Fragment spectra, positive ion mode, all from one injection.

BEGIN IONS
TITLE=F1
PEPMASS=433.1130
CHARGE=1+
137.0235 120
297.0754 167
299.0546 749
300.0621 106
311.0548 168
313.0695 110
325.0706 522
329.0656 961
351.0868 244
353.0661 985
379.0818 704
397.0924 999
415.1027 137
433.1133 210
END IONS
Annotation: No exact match. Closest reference: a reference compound, O=C1c2c(O)cc(O)cc2OC(c2ccc(O)c(OC3OC(CO)C(O)C(O)C3O)c2)C1O ([M+H-H2O]+ 449.1078), shifted by -15.9949 (-O). (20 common, 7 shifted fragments) Ion formula C21H21O10+. The link is tentative. Elutes at 9.1 min.
Assigned peaks: 137.0235 C7H5O3+; 297.0754 C17H13O5+; 299.0546 C16H11O6+; 300.0621 C16H12O6+•; 311.0548 C17H11O6+; 313.0695 C17H13O6+; 325.0706 C18H13O6+; 329.0656 C17H13O7+; 351.0868 C20H15O6+; 353.0661 C19H13O7+; 379.0818 C21H15O7+; 397.0924 C21H17O8+; 415.1027 C21H19O9+; 433.1133 C21H21O10+ precursor

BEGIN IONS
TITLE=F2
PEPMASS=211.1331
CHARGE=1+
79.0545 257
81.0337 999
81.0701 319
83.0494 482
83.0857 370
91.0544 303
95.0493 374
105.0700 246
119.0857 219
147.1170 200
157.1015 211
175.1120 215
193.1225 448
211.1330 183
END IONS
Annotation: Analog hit: Brassylic acid | O=C(O)CCCCCCCCCCCC(=O)O | [M+H-H2O]+ | delta -16.0313 | -CH4. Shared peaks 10, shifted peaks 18. Ion formula C12H19O3+. Treat the relationship as a lead only. Elutes at 9.1 min.
Assigned peaks: 79.0545 C6H7+; 81.0337 C5H5O+; 81.0701 C6H9+; 83.0494 C5H7O+; 83.0857 C6H11+; 91.0544 C7H7+; 95.0493 C6H7O+; 105.0700 C8H9+; 119.0857 C9H11+; 147.1170 C11H15+; 157.1015 C12H13+; 175.1120 C12H15O+; 193.1225 C12H17O2+; 211.1330 C12H19O3+ precursor

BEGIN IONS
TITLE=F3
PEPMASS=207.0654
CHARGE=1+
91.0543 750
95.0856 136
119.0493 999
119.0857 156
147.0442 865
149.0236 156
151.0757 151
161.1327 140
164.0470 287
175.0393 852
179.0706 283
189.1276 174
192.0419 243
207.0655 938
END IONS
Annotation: Composition C11H11O4+; not identified further. Likely class: Cinnamic acids and derivatives. Confidence 1.00. Elutes at 9.1 min.
Assigned peaks: 91.0543 C7H7+; 119.0493 C8H7O+; 119.0857 C9H11+; 147.0442 C9H7O2+; 149.0236 C8H5O3+; 151.0757 C9H11O2+; 164.0470 C9H8O3+•; 175.0393 C10H7O3+; 179.0706 C10H11O3+; 192.0419 C10H8O4+•; 207.0655 C11H11O4+ precursor

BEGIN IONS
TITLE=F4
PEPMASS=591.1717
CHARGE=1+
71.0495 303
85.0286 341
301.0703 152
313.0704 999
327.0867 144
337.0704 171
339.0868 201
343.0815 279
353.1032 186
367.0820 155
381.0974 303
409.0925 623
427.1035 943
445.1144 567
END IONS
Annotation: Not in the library, but it fragments like a known compound (CC1OC(c2c(O)cc3oc(-c4ccc(O)cc4)cc(=O)c3c2O)C(OC2OC(C)C(O)C(O)C2O)C(O)C1=O) offset by +30.0106 = +CH2O. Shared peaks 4, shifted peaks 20. Formula C28H30O14, [M+H]+. The link is tentative. Elutes at 9.2 min.
Assigned peaks: 71.0495 C4H7O+; 85.0286 C4H5O2+; 301.0703 C16H13O6+; 313.0704 C17H13O6+; 327.0867 C18H15O6+; 337.0704 C19H13O6+; 339.0868 C19H15O6+; 343.0815 C18H15O7+; 353.1032 C20H17O6+; 381.0974 C21H17O7+; 409.0925 C22H17O8+; 427.1035 C22H19O9+; 445.1144 C22H21O10+

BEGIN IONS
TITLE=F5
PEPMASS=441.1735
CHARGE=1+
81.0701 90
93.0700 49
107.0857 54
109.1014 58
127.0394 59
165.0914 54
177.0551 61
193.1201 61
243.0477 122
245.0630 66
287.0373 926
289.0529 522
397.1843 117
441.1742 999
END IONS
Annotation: Ion C19H30NaO10+, likely [M+Na]+ of C19H30O10; structure open. Confidence 0.94. Elutes at 9.2 min.
Assigned peaks: 81.0701 C6H9+; 93.0700 C7H9+; 107.0857 C8H11+; 109.1014 C8H13+; 127.0394 C6H7O3+; 165.0914 C10H13O2+; 177.0551 C10H9O3+; 193.1201 C10H18NaO2+; 243.0477 C8H12NaO7+; 245.0630 C8H14NaO7+; 287.0373 C9H12NaO9+; 289.0529 C9H14NaO9+; 397.1843 C18H30NaO8+; 441.1742 C19H30NaO10+ precursor

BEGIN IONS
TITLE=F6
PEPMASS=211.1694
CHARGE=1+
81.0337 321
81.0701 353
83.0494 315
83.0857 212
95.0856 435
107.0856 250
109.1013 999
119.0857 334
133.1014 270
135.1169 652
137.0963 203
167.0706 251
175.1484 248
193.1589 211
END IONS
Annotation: Composition C13H23O2+; not identified further. Confidence 1.00. Elutes at 9.2 min.
Assigned peaks: 81.0337 C5H5O+; 81.0701 C6H9+; 83.0494 C5H7O+; 83.0857 C6H11+; 95.0856 C7H11+; 107.0856 C8H11+; 109.1013 C8H13+; 133.1014 C10H13+; 135.1169 C10H15+; 137.0963 C9H13O+; 175.1484 C13H19+; 193.1589 C13H21O+

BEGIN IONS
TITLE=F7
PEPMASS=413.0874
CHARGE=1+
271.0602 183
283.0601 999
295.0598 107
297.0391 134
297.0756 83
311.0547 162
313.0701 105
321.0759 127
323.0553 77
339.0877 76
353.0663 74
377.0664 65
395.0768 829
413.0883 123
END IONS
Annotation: Composition C21H17O9+; not identified further. Possibly formed in the source. Confidence 1.00. Elutes at 9.2 min.
Assigned peaks: 271.0602 C15H11O5+; 283.0601 C16H11O5+; 295.0598 C17H11O5+; 297.0391 C16H9O6+; 297.0756 C17H13O5+; 311.0547 C17H11O6+; 313.0701 C17H13O6+; 321.0759 C19H13O5+; 323.0553 C18H11O6+; 339.0877 C19H15O6+; 353.0663 C19H13O7+; 377.0664 C21H13O7+; 395.0768 C21H15O8+; 413.0883 C21H17O9+ precursor

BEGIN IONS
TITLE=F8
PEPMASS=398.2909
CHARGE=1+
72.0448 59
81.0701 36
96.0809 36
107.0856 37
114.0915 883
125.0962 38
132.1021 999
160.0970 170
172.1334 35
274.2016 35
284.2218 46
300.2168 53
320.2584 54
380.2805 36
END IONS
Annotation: Ion C22H40NO5+, likely [M+H]+ of C22H39NO5; structure open. Confidence 0.74. Elutes at 9.2 min.
Assigned peaks: 72.0448 C3H6NO+; 114.0915 C6H12NO+; 132.1021 C6H14NO2+; 160.0970 C7H14NO3+; 284.2218 C16H30NO3+; 300.2168 C16H30NO4+; 320.2584 C20H34NO2+

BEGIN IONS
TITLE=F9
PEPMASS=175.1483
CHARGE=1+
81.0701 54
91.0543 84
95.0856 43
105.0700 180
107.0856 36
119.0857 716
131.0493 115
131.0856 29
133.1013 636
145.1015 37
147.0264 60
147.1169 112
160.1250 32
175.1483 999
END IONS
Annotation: Composition C13H19+; not identified further. Confidence 1.00. Elutes at 9.2 min.
Structure candidates for C13H20O [M+H-H2O]+, most likely first: 12% 2,5,5-trimethyl-1,3,6,7-tetrahydronaphthalen-2-ol, CC1(O)CC=C2C(=CCCC2(C)C)C1; 3% CC1=CC2=CC(O)CC(C)(C)C2CC1 (in silico); 85% something else
Assigned peaks: 81.0701 C6H9+; 91.0543 C7H7+; 95.0856 C7H11+; 105.0700 C8H9+; 107.0856 C8H11+; 119.0857 C9H11+; 131.0856 C10H11+; 133.1013 C10H13+; 145.1015 C11H13+; 147.1169 C11H15+; 175.1483 C13H19+ precursor

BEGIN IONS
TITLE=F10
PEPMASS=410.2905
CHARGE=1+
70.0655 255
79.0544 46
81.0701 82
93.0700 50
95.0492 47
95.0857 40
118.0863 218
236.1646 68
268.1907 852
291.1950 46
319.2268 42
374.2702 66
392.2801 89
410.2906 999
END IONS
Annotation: Composition C23H40NO5+; not identified further. Confidence 0.93. Elutes at 9.2 min.
Assigned peaks: 70.0655 C4H8N+; 79.0544 C6H7+; 81.0701 C6H9+; 93.0700 C7H9+; 95.0492 C6H7O+; 95.0857 C7H11+; 118.0863 C5H12NO2+; 236.1646 C14H22NO2+; 268.1907 C15H26NO3+; 291.1950 C18H27O3+; 319.2268 C20H31O3+; 374.2702 C23H36NO3+; 392.2801 C23H38NO4+; 410.2906 C23H40NO5+ precursor

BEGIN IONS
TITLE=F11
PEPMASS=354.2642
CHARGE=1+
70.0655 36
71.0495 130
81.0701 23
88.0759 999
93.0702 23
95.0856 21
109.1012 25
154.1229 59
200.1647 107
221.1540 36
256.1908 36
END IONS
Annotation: Composition C20H36NO4+; not identified further. Confidence 0.99. Elutes at 9.3 min.
Assigned peaks: 71.0495 C4H7O+; 88.0759 C4H10NO+; 154.1229 C9H16NO+; 200.1647 C11H22NO2+

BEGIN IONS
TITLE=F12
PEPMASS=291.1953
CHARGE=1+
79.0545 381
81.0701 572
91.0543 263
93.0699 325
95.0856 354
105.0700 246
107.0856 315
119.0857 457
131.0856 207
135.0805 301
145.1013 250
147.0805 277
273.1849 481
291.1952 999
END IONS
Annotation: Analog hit: FA 18:2;O3 | [M+H-2H2O]+ | delta -2.0157 | -H2. (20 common, 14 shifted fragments) That gives C18H27O3+. Treat the relationship as a lead only. Elutes at 9.3 min.
Assigned peaks: 79.0545 C6H7+; 81.0701 C6H9+; 91.0543 C7H7+; 93.0699 C7H9+; 95.0856 C7H11+; 105.0700 C8H9+; 107.0856 C8H11+; 119.0857 C9H11+; 131.0856 C10H11+; 135.0805 C9H11O+; 145.1013 C11H13+; 147.0805 C10H11O+; 273.1849 C18H25O2+; 291.1952 C18H27O3+ precursor

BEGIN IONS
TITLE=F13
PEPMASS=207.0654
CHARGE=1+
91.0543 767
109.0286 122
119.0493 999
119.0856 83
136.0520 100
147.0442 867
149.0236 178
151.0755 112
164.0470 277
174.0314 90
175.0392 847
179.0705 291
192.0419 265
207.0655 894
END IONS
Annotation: Composition C11H11O4+; not identified further. Likely class: Cinnamic acids and derivatives. Possibly formed in the source. Confidence 1.00. Elutes at 9.3 min.
Assigned peaks: 91.0543 C7H7+; 109.0286 C6H5O2+; 119.0493 C8H7O+; 119.0856 C9H11+; 136.0520 C8H8O2+•; 147.0442 C9H7O2+; 149.0236 C8H5O3+; 151.0755 C9H11O2+; 164.0470 C9H8O3+•; 175.0392 C10H7O3+; 179.0705 C10H11O3+; 192.0419 C10H8O4+•; 207.0655 C11H11O4+ precursor

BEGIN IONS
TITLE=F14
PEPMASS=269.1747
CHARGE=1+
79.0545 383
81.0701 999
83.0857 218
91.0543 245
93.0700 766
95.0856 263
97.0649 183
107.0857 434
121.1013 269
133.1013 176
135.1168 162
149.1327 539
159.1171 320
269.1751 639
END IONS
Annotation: Composition C15H25O4+; not identified further. Confidence 1.00. Elutes at 9.3 min.
Assigned peaks: 79.0545 C6H7+; 81.0701 C6H9+; 83.0857 C6H11+; 91.0543 C7H7+; 93.0700 C7H9+; 95.0856 C7H11+; 97.0649 C6H9O+; 107.0857 C8H11+; 121.1013 C9H13+; 133.1013 C10H13+; 135.1168 C10H15+; 149.1327 C11H17+; 159.1171 C12H15+; 269.1751 C15H25O4+ precursor

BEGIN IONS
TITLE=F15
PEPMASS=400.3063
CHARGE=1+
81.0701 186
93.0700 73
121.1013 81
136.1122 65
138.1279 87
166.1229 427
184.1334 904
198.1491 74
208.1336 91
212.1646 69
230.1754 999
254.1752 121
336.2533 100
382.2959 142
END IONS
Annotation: Ion C22H42NO5+, likely [M+H]+ of C22H41NO5; structure open. Confidence 0.75. Elutes at 9.4 min.
Assigned peaks: 81.0701 C6H9+; 93.0700 C7H9+; 121.1013 C9H13+; 136.1122 C9H14N+; 138.1279 C9H16N+; 166.1229 C10H16NO+; 184.1334 C10H18NO2+; 198.1491 C11H20NO2+; 208.1336 C12H18NO2+; 212.1646 C12H22NO2+; 230.1754 C12H24NO3+; 254.1752 C14H24NO3+; 336.2533 C20H34NO3+; 382.2959 C22H40NO4+

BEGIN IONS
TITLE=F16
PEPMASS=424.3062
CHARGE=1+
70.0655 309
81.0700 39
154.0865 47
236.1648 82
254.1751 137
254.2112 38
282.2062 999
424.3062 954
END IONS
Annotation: Best ion formula, uncertain: C24H42NO5+. Confidence 0.78. Elutes at 9.4 min.
Assigned peaks: 70.0655 C4H8N+; 154.0865 C8H12NO2+; 236.1648 C14H22NO2+; 254.1751 C14H24NO3+; 282.2062 C16H28NO3+; 424.3062 C24H42NO5+ precursor

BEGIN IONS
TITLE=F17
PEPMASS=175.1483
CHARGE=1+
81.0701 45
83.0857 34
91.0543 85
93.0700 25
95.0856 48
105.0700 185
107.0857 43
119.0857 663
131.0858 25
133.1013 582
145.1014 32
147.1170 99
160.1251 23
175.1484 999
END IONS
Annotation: Composition C13H19+; not identified further. Confidence 1.00. Elutes at 9.4 min.
Structure candidates for C13H20O [M+H-H2O]+, most likely first: 12% 2,5,5-trimethyl-1,3,6,7-tetrahydronaphthalen-2-ol, CC1(O)CC=C2C(=CCCC2(C)C)C1; 3% CC1=CC2=CC(O)CC(C)(C)C2CC1 (in silico); 85% something else
Assigned peaks: 81.0701 C6H9+; 83.0857 C6H11+; 91.0543 C7H7+; 95.0856 C7H11+; 105.0700 C8H9+; 107.0857 C8H11+; 119.0857 C9H11+; 133.1013 C10H13+; 145.1014 C11H13+; 147.1170 C11H15+; 175.1484 C13H19+ precursor

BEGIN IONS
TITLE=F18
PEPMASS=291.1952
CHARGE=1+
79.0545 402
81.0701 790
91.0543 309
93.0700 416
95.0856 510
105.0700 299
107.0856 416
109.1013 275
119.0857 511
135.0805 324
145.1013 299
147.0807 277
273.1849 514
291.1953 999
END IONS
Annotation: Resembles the [M+H-2H2O]+ spectrum of FA 18:2;O3 (m/z 293.2111); the precursor differs by -H2. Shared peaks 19, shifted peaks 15. Ion formula C18H27O3+. The scaffold is a hypothesis. Elutes at 9.4 min.
Assigned peaks: 79.0545 C6H7+; 81.0701 C6H9+; 91.0543 C7H7+; 93.0700 C7H9+; 95.0856 C7H11+; 105.0700 C8H9+; 107.0856 C8H11+; 109.1013 C8H13+; 119.0857 C9H11+; 135.0805 C9H11O+; 145.1013 C11H13+; 147.0807 C10H11O+; 273.1849 C18H25O2+; 291.1953 C18H27O3+ precursor

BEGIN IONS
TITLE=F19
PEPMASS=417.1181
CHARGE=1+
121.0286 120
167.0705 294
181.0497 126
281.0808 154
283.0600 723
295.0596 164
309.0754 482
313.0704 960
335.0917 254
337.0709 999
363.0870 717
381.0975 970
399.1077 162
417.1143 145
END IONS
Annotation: Composition C21H21O9+; not identified further. Likely class: Flavonoids. Confidence 1.00. Elutes at 9.4 min.
Assigned peaks: 121.0286 C7H5O2+; 167.0705 C9H11O3+; 181.0497 C9H9O4+; 281.0808 C17H13O4+; 283.0600 C16H11O5+; 295.0596 C17H11O5+; 309.0754 C18H13O5+; 313.0704 C17H13O6+; 335.0917 C20H15O5+; 337.0709 C19H13O6+; 363.0870 C21H15O6+; 381.0975 C21H17O7+; 399.1077 C21H19O8+; 417.1143 C21H21O9+ precursor

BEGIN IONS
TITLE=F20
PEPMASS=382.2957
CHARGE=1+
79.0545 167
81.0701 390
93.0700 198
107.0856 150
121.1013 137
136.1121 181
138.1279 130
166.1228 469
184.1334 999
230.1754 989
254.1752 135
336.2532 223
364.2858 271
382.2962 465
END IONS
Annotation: Composition C22H40NO4+; not identified further. Confidence 0.99. Elutes at 9.4 min.
Assigned peaks: 79.0545 C6H7+; 81.0701 C6H9+; 93.0700 C7H9+; 107.0856 C8H11+; 121.1013 C9H13+; 136.1121 C9H14N+; 138.1279 C9H16N+; 166.1228 C10H16NO+; 184.1334 C10H18NO2+; 230.1754 C12H24NO3+; 254.1752 C14H24NO3+; 336.2532 C20H34NO3+; 364.2858 C22H38NO3+; 382.2962 C22H40NO4+ precursor

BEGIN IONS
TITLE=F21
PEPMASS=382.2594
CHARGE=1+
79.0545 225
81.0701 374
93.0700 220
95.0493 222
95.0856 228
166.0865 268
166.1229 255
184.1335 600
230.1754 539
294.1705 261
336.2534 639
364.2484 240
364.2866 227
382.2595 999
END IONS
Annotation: Best ion formula, uncertain: C21H36NO5+. Confidence 0.78. Elutes at 9.4 min.
Assigned peaks: 79.0545 C6H7+; 81.0701 C6H9+; 93.0700 C7H9+; 95.0493 C6H7O+; 95.0856 C7H11+; 166.0865 C9H12NO2+; 166.1229 C10H16NO+; 184.1335 C10H18NO2+; 230.1754 C12H24NO3+; 294.1705 C16H24NO4+; 336.2534 C20H34NO3+; 364.2484 C21H34NO4+; 382.2595 C21H36NO5+ precursor

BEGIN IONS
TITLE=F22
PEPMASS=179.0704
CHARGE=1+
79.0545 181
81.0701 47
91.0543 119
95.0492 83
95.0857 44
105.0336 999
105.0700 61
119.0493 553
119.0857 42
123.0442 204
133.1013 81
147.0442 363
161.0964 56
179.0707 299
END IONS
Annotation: Composition C10H11O3+; not identified further. Confidence 1.00. Elutes at 9.5 min.
Assigned peaks: 79.0545 C6H7+; 81.0701 C6H9+; 91.0543 C7H7+; 95.0492 C6H7O+; 95.0857 C7H11+; 105.0336 C7H5O+; 105.0700 C8H9+; 119.0493 C8H7O+; 123.0442 C7H7O2+; 147.0442 C9H7O2+; 179.0707 C10H11O3+ precursor

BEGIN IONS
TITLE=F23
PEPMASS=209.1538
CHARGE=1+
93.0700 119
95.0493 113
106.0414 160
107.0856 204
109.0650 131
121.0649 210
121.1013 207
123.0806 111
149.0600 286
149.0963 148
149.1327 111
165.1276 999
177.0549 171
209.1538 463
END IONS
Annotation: Composition C13H21O2+; not identified further. Confidence 1.00. Elutes at 9.5 min.
Assigned peaks: 93.0700 C7H9+; 95.0493 C6H7O+; 106.0414 C7H6O+•; 107.0856 C8H11+; 109.0650 C7H9O+; 121.0649 C8H9O+; 121.1013 C9H13+; 123.0806 C8H11O+; 149.0963 C10H13O+; 149.1327 C11H17+; 165.1276 C11H17O+; 209.1538 C13H21O2+ precursor

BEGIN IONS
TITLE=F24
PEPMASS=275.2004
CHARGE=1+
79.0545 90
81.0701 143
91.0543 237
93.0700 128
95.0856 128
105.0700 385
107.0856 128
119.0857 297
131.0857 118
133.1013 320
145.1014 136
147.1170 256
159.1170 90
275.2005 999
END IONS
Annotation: Composition C18H27O2+; not identified further. Likely class: Fatty Acyls. Confidence 1.00. Elutes at 9.5 min.
Assigned peaks: 79.0545 C6H7+; 81.0701 C6H9+; 91.0543 C7H7+; 93.0700 C7H9+; 95.0856 C7H11+; 105.0700 C8H9+; 107.0856 C8H11+; 119.0857 C9H11+; 131.0857 C10H11+; 133.1013 C10H13+; 145.1014 C11H13+; 147.1170 C11H15+; 159.1170 C12H15+; 275.2005 C18H27O2+ precursor

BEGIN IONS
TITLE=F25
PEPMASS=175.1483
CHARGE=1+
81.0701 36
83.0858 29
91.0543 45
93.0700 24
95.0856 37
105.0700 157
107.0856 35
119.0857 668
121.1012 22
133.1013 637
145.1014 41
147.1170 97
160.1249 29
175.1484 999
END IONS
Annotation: Composition C13H19+; not identified further. Confidence 1.00. Elutes at 9.5 min.
Assigned peaks: 81.0701 C6H9+; 83.0858 C6H11+; 91.0543 C7H7+; 95.0856 C7H11+; 105.0700 C8H9+; 107.0856 C8H11+; 119.0857 C9H11+; 133.1013 C10H13+; 145.1014 C11H13+; 147.1170 C11H15+; 175.1484 C13H19+ precursor

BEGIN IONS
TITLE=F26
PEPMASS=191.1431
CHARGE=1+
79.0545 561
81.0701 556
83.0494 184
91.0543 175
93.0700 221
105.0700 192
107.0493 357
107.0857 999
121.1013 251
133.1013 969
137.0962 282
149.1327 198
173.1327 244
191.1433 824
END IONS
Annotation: Composition C13H19O+; not identified further. Confidence 1.00. Elutes at 9.5 min.
Assigned peaks: 79.0545 C6H7+; 81.0701 C6H9+; 83.0494 C5H7O+; 91.0543 C7H7+; 93.0700 C7H9+; 105.0700 C8H9+; 107.0493 C7H7O+; 107.0857 C8H11+; 121.1013 C9H13+; 133.1013 C10H13+; 137.0962 C9H13O+; 149.1327 C11H17+; 173.1327 C13H17+; 191.1433 C13H19O+ precursor

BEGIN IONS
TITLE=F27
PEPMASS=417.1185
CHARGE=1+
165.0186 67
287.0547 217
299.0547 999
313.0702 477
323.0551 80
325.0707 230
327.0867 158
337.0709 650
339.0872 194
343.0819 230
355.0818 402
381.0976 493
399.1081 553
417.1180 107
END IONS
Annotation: Composition C21H21O9+; not identified further. Likely class: Flavonoids. Confidence 1.00. Elutes at 9.5 min.
Assigned peaks: 165.0186 C8H5O4+; 287.0547 C15H11O6+; 299.0547 C16H11O6+; 313.0702 C17H13O6+; 323.0551 C18H11O6+; 325.0707 C18H13O6+; 327.0867 C18H15O6+; 337.0709 C19H13O6+; 339.0872 C19H15O6+; 343.0819 C18H15O7+; 355.0818 C19H15O7+; 381.0976 C21H17O7+; 399.1081 C21H19O8+; 417.1180 C21H21O9+ precursor

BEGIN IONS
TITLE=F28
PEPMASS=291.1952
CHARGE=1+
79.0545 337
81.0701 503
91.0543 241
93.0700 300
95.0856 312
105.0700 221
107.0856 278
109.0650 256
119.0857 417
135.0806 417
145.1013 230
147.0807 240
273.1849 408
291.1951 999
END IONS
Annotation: Composition C18H27O3+; not identified further. Confidence 1.00. Elutes at 9.5 min.
Assigned peaks: 79.0545 C6H7+; 81.0701 C6H9+; 91.0543 C7H7+; 93.0700 C7H9+; 95.0856 C7H11+; 105.0700 C8H9+; 107.0856 C8H11+; 109.0650 C7H9O+; 119.0857 C9H11+; 135.0806 C9H11O+; 145.1013 C11H13+; 147.0807 C10H11O+; 273.1849 C18H25O2+; 291.1951 C18H27O3+ precursor

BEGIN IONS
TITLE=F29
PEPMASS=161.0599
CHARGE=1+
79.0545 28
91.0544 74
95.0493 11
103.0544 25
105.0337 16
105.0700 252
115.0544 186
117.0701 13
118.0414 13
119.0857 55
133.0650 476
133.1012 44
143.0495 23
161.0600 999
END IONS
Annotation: Ion C10H9O2+, likely [M+H]+ of C10H8O2; structure open. Confidence 0.93. Elutes at 9.6 min.
Assigned peaks: 79.0545 C6H7+; 91.0544 C7H7+; 103.0544 C8H7+; 105.0700 C8H9+; 115.0544 C9H7+; 133.0650 C9H9O+; 143.0495 C10H7O+; 161.0600 C10H9O2+ precursor

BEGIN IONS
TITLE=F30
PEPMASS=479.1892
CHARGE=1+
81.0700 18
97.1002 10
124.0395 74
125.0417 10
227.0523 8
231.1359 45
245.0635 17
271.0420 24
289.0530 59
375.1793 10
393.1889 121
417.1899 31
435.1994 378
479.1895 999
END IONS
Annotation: Ion C22H32NaO10+, likely [M+Na]+ of C22H32O10; structure open. Confidence 0.96. Elutes at 9.6 min.
Structure candidates for C22H32O10 [M+Na]+, most likely first: 16% CC1=CC(=O)CC(C)(C)C1C=CC(C)OC1OC(COC(=O)CC(=O)O)C(O)C(O)C1O (in silico); 84% something else
Assigned peaks: 81.0700 C6H9+; 231.1359 C13H20NaO2+; 245.0635 C8H14NaO7+; 271.0420 C9H12NaO8+; 289.0530 C9H14NaO9+; 393.1889 C19H30NaO7+; 417.1899 C21H30NaO7+; 435.1994 C21H32NaO8+; 479.1895 C22H32NaO10+ precursor

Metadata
Source given for the study: Solanum lycopersicum
Acquired on: Q Exactive
Sample metadata: extract: methanol-water (1:1); method: Scherzo column, positive ESI, Q Exactive; material: soil
Title: Tomato Endophyte Positive Mode
